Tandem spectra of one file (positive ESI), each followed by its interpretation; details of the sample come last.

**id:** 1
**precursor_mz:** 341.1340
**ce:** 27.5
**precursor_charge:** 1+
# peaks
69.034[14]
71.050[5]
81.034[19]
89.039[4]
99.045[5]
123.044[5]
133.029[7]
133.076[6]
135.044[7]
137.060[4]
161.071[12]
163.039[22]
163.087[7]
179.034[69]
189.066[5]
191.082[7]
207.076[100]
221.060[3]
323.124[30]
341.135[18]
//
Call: Ion C15H21N2O7+, likely [M+H]+ of C15H20N2O7; structure open.
Peak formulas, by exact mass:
- 69.034 = C4H5O+
- 71.050 = C4H7O+
- 81.034 = C5H5O+
- 99.045 = C5H7O2+
- 123.044 = C7H7O2+
- 133.029 = C8H5O2+
- 133.076 = C8H9N2+
- 135.044 = C8H7O2+
- 161.071 = C9H9N2O+ loss of C6H12O6
- 163.039 = C9H7O3+ loss of C6H14N2O4
- 163.087 = C9H11N2O+ loss of C6H10O6
- 179.034 = C9H7O4+ loss of C6H14N2O3
- 189.066 = C10H9N2O2+ loss of C5H12O5
- 191.082 = C10H11N2O2+ loss of C5H10O5
- 207.076 = C10H11N2O3+ loss of C5H10O4
- 323.124 = C15H19N2O6+ loss of H2O
- 341.135 = C15H21N2O7+ (precursor)

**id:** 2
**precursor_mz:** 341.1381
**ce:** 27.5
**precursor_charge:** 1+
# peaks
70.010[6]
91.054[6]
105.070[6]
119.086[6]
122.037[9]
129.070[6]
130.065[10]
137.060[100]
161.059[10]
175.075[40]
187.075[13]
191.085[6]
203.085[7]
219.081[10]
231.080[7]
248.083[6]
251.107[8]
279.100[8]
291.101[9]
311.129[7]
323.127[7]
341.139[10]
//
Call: Ion formula C20H21O5+; adduct and structure open.
Peak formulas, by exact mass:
- 91.054 = C7H7+
- 105.070 = C8H9+
- 119.086 = C9H11+
- 129.070 = C10H9+
- 137.060 = C8H9O2+
- 161.059 = C10H9O2+ loss of C10H12O3
- 175.075 = C11H11O2+ loss of C9H10O3
- 187.075 = C12H11O2+ loss of C8H10O3
- 191.085 = C15H11+ loss of C5H10O5
- 203.085 = C16H11+ loss of C4H10O5
- 219.081 = C16H11O+ loss of C4H10O4
- 231.080 = C17H11O+ loss of C3H10O4
- 251.107 = C17H15O2+ loss of C3H6O3
- 291.101 = C19H15O3+ loss of CH6O2
- 311.129 = C19H19O4+ loss of CH2O
- 341.139 = C20H21O5+ (precursor)

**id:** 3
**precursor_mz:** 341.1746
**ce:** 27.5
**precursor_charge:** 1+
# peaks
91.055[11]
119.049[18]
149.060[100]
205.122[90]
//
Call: Ion formula C21H25O4+; adduct and structure open.
Peak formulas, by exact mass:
- 91.055 = C7H7+
- 119.049 = C8H7O+
- 149.060 = C9H9O2+ loss of C12H16O2
- 205.122 = C13H17O2+ loss of C8H8O2

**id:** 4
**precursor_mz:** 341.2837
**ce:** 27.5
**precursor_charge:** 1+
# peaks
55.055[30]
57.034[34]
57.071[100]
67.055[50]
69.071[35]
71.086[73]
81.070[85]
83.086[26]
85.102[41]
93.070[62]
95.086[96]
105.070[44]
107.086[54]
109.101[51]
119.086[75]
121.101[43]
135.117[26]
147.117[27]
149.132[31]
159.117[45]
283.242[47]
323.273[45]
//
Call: Ion formula C24H37O+; adduct and structure open.
Peak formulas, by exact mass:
- 55.055 = C4H7+
- 57.034 = C3H5O+
- 57.071 = C4H9+
- 67.055 = C5H7+
- 69.071 = C5H9+
- 71.086 = C5H11+
- 81.070 = C6H9+
- 83.086 = C6H11+
- 85.102 = C6H13+
- 93.070 = C7H9+
- 95.086 = C7H11+
- 105.070 = C8H9+
- 107.086 = C8H11+
- 109.101 = C8H13+
- 119.086 = C9H11+
- 121.101 = C9H13+
- 135.117 = C10H15+
- 147.117 = C11H15+ loss of C13H22O
- 149.132 = C11H17+ loss of C13H20O
- 159.117 = C12H15+ loss of C12H22O
- 283.242 = C21H31+ loss of C3H6O

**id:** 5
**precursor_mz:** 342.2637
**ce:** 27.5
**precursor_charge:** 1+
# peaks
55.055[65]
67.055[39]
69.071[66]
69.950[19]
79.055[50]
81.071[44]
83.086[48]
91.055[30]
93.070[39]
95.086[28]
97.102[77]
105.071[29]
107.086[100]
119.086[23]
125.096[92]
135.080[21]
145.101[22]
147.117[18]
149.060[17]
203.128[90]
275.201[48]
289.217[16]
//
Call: Ion C19H36NO4+, likely [M+NH4]+ of C19H32O4; structure open.
Peak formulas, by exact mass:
- 55.055 = C4H7+
- 67.055 = C5H7+
- 69.071 = C5H9+
- 79.055 = C6H7+
- 81.071 = C6H9+
- 83.086 = C6H11+
- 91.055 = C7H7+
- 93.070 = C7H9+
- 95.086 = C7H11+
- 97.102 = C7H13+
- 105.071 = C8H9+
- 107.086 = C8H11+
- 119.086 = C9H11+
- 125.096 = C8H13O+
- 135.080 = C9H11O+
- 145.101 = C11H13+ loss of C8H23NO4
- 147.117 = C11H15+ loss of C8H21NO4
- 149.060 = C9H9O2+ loss of C10H27NO2
- 203.128 = C10H19O4+ loss of C9H17N
- 275.201 = C18H27O2+ loss of CH9NO2
- 289.217 = C19H29O2+ loss of 2 H2O + NH3

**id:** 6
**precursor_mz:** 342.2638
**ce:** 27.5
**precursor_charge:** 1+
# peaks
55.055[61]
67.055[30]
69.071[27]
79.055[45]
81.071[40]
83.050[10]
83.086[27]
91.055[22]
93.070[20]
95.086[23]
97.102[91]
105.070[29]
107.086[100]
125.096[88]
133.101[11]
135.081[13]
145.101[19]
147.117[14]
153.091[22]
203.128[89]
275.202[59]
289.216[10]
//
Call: Ion C19H36NO4+, likely [M+NH4]+ of C19H32O4; structure open.
Peak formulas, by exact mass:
- 55.055 = C4H7+
- 67.055 = C5H7+
- 69.071 = C5H9+
- 79.055 = C6H7+
- 81.071 = C6H9+
- 83.050 = C5H7O+
- 83.086 = C6H11+
- 91.055 = C7H7+
- 93.070 = C7H9+
- 95.086 = C7H11+
- 97.102 = C7H13+
- 105.070 = C8H9+
- 107.086 = C8H11+
- 125.096 = C8H13O+
- 133.101 = C10H13+
- 135.081 = C9H11O+
- 145.101 = C11H13+ loss of C8H23NO4
- 147.117 = C11H15+ loss of C8H21NO4
- 153.091 = C9H13O2+ loss of C10H23NO2
- 203.128 = C10H19O4+ loss of C9H17N
- 275.202 = C18H27O2+ loss of CH9NO2
- 289.216 = C19H29O2+ loss of 2 H2O + NH3

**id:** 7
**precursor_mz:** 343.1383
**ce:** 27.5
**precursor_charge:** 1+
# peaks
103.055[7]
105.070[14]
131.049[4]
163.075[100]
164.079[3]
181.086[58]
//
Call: Ion formula C16H23O8+; adduct and structure open.
Peak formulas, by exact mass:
- 103.055 = C8H7+
- 105.070 = C8H9+
- 163.075 = C10H11O2+ loss of C6H12O6
- 181.086 = C10H13O3+ loss of C6H10O5

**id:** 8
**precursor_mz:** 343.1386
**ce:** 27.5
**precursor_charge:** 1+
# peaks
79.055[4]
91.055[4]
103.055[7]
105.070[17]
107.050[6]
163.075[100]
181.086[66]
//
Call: Level 3: related to the [M+H]+ ion of 3-[4-[(2S,3R,4S,5S,6R)-3,4,5-trihydroxy-6-(hydroxymethyl)oxan-2-yl]oxyphenyl]prop-2-enoic acid, O=C(O)C=Cc1ccc(OC2OC(CO)C(O)C(O)C2O)cc1, with +CH4 (+16.0313 Da). Ion C16H23O8+, neutral C16H22O8. The scaffold is a hypothesis.
Peak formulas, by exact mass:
- 91.055 = C7H7+
- 103.055 = C8H7+
- 163.075 = C10H11O2+ loss of C6H12O6
- 181.086 = C10H13O3+ loss of C6H10O5

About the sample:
Source given for the study: Morus alba
Acquired on: Q Exactive
Project: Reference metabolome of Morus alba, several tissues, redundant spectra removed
